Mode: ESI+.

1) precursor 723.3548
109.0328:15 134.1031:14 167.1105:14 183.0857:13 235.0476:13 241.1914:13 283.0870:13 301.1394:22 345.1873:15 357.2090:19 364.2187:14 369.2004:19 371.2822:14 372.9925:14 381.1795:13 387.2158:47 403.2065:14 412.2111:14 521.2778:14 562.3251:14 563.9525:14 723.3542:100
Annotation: Ion C37H46F3N8O4+; neutral C37H45F3N8O4, RDBE 18; structure open. RT = 344 s.
Annotated peaks: 167.1105: C5H13F2N4+ | 183.0857: C5H10F3N4+ | 723.3542: C37H46F3N8O4+ (precursor)

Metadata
Organism or sample type: Porites
Mass spectrometer: maXis
Study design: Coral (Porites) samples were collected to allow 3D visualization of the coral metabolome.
This injection: material: coral tissue
Title: 3D Coral Metabolomics
Keywords: coral
Repository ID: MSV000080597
